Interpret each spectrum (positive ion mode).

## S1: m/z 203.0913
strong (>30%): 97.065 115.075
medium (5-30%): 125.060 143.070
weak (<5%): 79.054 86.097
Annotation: Composition C9H15O5+; not identified further. Confidence 0.99. It comes off at 201 s.
Peak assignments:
- m/z 97.065 C6H9O+
- m/z 115.075 C6H11O2+
- m/z 125.060 C7H9O2+
- m/z 143.070 C7H11O3+

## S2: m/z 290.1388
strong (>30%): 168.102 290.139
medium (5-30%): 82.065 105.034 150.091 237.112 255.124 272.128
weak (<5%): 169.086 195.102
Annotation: C16H20NO4+; most likely C16H19NO4 as [M+H]+. No structure assigned. Confidence 0.99. It comes off at 243 s.
Peak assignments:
- m/z 82.065 C5H8N+
- m/z 105.034 C7H5O+
- m/z 150.091 C9H12NO+
- m/z 168.102 C9H14NO2+
- m/z 169.086 C9H13O3+
- m/z 237.112 C13H17O4+
- m/z 272.128 C16H18NO3+
- m/z 290.139 C16H20NO4+ (precursor)
Candidates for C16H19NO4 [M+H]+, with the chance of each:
- 0.23 Benzoylecgonine, CN1C2CCC1C(C(=O)O)C(OC(=O)c1ccccc1)C2
- 0.77 other

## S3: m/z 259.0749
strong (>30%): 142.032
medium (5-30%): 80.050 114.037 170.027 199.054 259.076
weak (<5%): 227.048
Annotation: C10H15N2O4S+; most likely C10H14N2O4S as [M+H]+. No structure assigned. Confidence 0.98. It comes off at 212 s.
Peak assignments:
- m/z 80.050 C5H6N+
- m/z 114.037 C5H8NS+
- m/z 142.032 C6H8NOS+
- m/z 170.027 C7H8NO2S+
- m/z 199.054 C8H11N2O2S+
- m/z 227.048 C9H11N2O3S+
- m/z 259.076 C10H15N2O4S+ (precursor)

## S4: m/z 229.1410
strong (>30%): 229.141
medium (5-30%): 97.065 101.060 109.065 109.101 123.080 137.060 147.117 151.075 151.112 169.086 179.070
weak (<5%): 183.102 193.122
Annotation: C10H22NaO4+; most likely C10H22O4 as [M+Na]+. No structure assigned. Another ion of the same compound would help confirm this. Confidence 0.92. It comes off at 277 s.
Peak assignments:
- m/z 97.065 C6H9O+
- m/z 101.060 C5H9O2+
- m/z 109.065 C7H9O+
- m/z 109.101 C8H13+
- m/z 123.080 C8H11O+
- m/z 151.112 C10H15O+
- m/z 229.141 C10H22NaO4+ (precursor)

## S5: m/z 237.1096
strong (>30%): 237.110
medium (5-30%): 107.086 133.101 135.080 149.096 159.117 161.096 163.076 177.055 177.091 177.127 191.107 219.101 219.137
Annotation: C11H18NaO4+; most likely C11H18O4 as [M+Na]+. No structure assigned. Another ion of the same compound would help confirm this. Confidence 0.92. It comes off at 296 s.
Peak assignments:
- m/z 107.086 C8H11+
- m/z 133.101 C10H13+
- m/z 135.080 C9H11O+
- m/z 149.096 C10H13O+
- m/z 161.096 C11H13O+
- m/z 163.076 C10H11O2+
- m/z 177.091 C11H13O2+
- m/z 237.110 C11H18NaO4+ (precursor)

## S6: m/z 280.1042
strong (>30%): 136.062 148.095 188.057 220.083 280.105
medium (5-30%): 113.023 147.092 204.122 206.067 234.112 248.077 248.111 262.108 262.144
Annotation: C11H14N5O4+; most likely C11H13N5O4 as [M+H]+. No structure assigned. Confidence 0.94. It comes off at 198 s.
Peak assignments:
- m/z 113.023 C5H5O3+
- m/z 136.062 C5H6N5+
- m/z 147.092 C9H11N2+
- m/z 188.057 C8H6N5O+
- m/z 206.067 C8H8N5O2+
- m/z 220.083 C9H10N5O2+
- m/z 248.077 C10H10N5O3+
- m/z 280.105 C11H14N5O4+ (precursor)
Candidates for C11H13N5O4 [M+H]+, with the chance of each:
- 0.17 COC(=O)CC(Nc1ncnc2nc[nH]c12)C(=O)OC (in silico)
- 0.83 other

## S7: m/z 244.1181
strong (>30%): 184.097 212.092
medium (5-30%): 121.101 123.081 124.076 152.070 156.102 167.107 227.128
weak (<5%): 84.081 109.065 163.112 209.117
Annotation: C11H18NO5+; most likely C11H17NO5 as [M+H]+. No structure assigned. Class: Carboxylic acids and derivatives. Confidence 0.93. It comes off at 288 s.
Peak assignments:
- m/z 121.101 C9H13+
- m/z 123.081 C8H11O+
- m/z 124.076 C7H10NO+
- m/z 152.070 C8H10NO2+
- m/z 156.102 C8H14NO2+
- m/z 167.107 C10H15O2+
- m/z 184.097 C9H14NO3+
- m/z 212.092 C10H14NO4+

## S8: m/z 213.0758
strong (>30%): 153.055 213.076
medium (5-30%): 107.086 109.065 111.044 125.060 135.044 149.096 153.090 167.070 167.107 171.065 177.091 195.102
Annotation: C10H13O5+; most likely C10H12O5 as [M+H]+. No structure assigned. Confidence 0.74. It comes off at 210 s.
Peak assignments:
- m/z 107.086 C8H11+
- m/z 109.065 C7H9O+
- m/z 111.044 C6H7O2+
- m/z 125.060 C7H9O2+
- m/z 135.044 C8H7O2+
- m/z 153.055 C8H9O3+
- m/z 167.070 C9H11O3+
- m/z 171.065 C8H11O4+
- m/z 213.076 C10H13O5+ (precursor)

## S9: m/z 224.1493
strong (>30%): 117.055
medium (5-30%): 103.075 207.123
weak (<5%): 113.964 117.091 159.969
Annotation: Composition C9H22NO5+; not identified further. Confidence 1.00. It comes off at 258 s.
Peak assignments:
- m/z 103.075 C5H11O2+
- m/z 117.055 C5H9O3+
- m/z 207.123 C9H19O5+

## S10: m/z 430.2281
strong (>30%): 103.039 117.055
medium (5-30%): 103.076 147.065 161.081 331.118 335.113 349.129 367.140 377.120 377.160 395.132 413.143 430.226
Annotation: C17H36NO11+; most likely C17H32O11 as [M+NH4]+. No structure assigned. Confidence 0.97. It comes off at 270 s.
Peak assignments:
- m/z 103.039 C4H7O3+
- m/z 103.076 C5H11O2+
- m/z 117.055 C5H9O3+
- m/z 147.065 C6H11O4+
- m/z 161.081 C7H13O4+
- m/z 430.226 C17H36NO11+ (precursor)
Candidates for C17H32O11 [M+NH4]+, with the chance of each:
- 0.44 COC(=O)COCCOCCOCCOCCOCCOCCOCC(=O)O
- 0.56 other

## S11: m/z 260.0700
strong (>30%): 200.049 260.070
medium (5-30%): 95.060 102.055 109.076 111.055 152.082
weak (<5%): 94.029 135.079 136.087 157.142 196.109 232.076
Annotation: C9H14N3O4S+; most likely C9H13N3O4S as [M+H]+. No structure assigned. Confidence 0.95. It comes off at 205 s.
Peak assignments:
- m/z 95.060 C5H7N2+
- m/z 102.055 C4H8NO2+
- m/z 109.076 C6H9N2+
- m/z 111.055 C5H7N2O+
- m/z 136.087 C7H10N3+
- m/z 152.082 C7H10N3O+
- m/z 196.109 C9H14N3O2+
- m/z 200.049 C7H10N3O2S+
- m/z 260.070 C9H14N3O4S+ (precursor)

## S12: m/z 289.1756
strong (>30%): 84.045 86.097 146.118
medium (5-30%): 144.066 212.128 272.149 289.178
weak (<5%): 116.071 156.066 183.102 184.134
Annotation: C13H25N2O5+; most likely C13H24N2O5 as [M+H]+. No structure assigned. Class: Carboxylic acids and derivatives. Confidence 1.00. It comes off at 260 s.
Peak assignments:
- m/z 84.045 C4H6NO+
- m/z 86.097 C5H12N+
- m/z 116.071 C5H10NO2+
- m/z 144.066 C6H10NO3+
- m/z 146.118 C7H16NO2+
- m/z 212.128 C11H18NO3+
- m/z 272.149 C13H22NO5+
- m/z 289.178 C13H25N2O5+ (precursor)
Candidates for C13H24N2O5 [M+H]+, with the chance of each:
- 0.13 COC(=O)C(N)CCC(=O)NC(CC(C)C)C(=O)OC (in silico)
- 0.87 other

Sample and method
Source given for the study: environmental samples
Acquired on: Q Exactive
Study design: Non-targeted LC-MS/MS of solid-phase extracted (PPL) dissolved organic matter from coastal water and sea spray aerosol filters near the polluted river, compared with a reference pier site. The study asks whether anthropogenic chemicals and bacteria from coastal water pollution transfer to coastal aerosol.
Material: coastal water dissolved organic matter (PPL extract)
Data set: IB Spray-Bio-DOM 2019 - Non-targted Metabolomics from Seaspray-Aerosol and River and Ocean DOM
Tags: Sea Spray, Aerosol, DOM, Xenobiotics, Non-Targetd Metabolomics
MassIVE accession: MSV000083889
